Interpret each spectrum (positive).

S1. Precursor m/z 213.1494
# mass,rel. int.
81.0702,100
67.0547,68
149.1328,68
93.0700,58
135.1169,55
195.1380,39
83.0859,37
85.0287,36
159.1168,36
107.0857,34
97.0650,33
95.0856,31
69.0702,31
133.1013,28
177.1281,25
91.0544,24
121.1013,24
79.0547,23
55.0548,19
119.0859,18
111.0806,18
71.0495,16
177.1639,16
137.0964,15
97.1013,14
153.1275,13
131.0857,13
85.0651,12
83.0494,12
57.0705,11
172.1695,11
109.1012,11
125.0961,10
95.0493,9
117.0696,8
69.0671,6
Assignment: Ion formula C12H21O3+; adduct and structure open. It comes off at 9.8 min.
Assigned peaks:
195.1380 C12H19O2+ (loss of H2O)
177.1281 C12H17O+ (loss of 2 H2O)
159.1168 C12H15+ (loss of 3 H2O)
153.1275 C10H17O+ (loss of C2H4O2)
149.1328 C11H17+ (loss of CH2O2 + H2O)
137.0964 C9H13O+ (loss of C3H8O2)
135.1169 C10H15+ (loss of C2H6O3)
133.1013 C10H13+ (loss of C2H8O3)
131.0857 C10H11+ (loss of C2H10O3)
125.0961 C8H13O+ (loss of C4H8O2)
119.0859 C9H11+ (loss of C3H10O3)
117.0696 C9H9+ (loss of C3H12O3)
111.0806 C7H11O+
109.1012 C8H13+
107.0857 C8H11+
97.1013 C7H13+
97.0650 C6H9O+
95.0856 C7H11+
95.0493 C6H7O+
93.0700 C7H9+
91.0544 C7H7+
85.0651 C5H9O+
85.0287 C4H5O2+
83.0859 C6H11+
83.0494 C5H7O+
81.0702 C6H9+
79.0547 C6H7+
71.0495 C4H7O+
69.0702 C5H9+
67.0547 C5H7+
57.0705 C4H9+
55.0548 C4H7+

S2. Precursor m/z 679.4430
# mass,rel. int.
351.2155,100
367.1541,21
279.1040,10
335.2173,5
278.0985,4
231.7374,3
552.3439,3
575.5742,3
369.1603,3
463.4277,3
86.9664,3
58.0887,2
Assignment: Not annotated. It comes off at 9.8 min.

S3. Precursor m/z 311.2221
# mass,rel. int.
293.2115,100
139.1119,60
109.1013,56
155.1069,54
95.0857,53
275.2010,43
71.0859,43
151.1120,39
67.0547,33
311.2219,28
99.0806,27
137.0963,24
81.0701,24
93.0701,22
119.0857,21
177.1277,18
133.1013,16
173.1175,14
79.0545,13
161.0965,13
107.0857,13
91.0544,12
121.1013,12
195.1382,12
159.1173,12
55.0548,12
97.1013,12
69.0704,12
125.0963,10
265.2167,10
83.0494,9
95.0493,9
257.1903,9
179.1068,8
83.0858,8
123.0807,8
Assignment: Level 3: related to the [M+H-H2O]+ ion of 8-hydroxy-8-(3-octyloxiran-2-yl)octanoic acid, CCCCCCCCC1OC1C(O)CCCCCCC(=O)O, with +O -H2 (+13.9793 Da). That gives C18H31O4+. The scaffold is a hypothesis. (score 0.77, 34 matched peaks). It comes off at 9.8 min.
Assigned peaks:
311.2219 C18H31O4+ (precursor)
293.2115 C18H29O3+ (loss of H2O)
275.2010 C18H27O2+ (loss of 2 H2O)
265.2167 C17H29O2+ (loss of CH2O2)
257.1903 C18H25O+ (loss of 3 H2O)
161.0965 C11H13O+
159.1173 C12H15+
155.1069 C9H15O2+
151.1120 C10H15O+
137.0963 C9H13O+
125.0963 C8H13O+
123.0807 C8H11O+
119.0857 C9H11+
109.1013 C8H13+
107.0857 C8H11+
99.0806 C6H11O+
97.1013 C7H13+
95.0857 C7H11+
95.0493 C6H7O+
93.0701 C7H9+
83.0858 C6H11+
83.0494 C5H7O+
81.0701 C6H9+
79.0545 C6H7+
71.0859 C5H11+
69.0704 C5H9+
67.0547 C5H7+
55.0548 C4H7+

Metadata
Mass spectrometer: Q Exactive
Material: Tomato
Extract: methanol-water 1:1
Method: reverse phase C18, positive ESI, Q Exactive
Data set: Burger ingredients common human diet
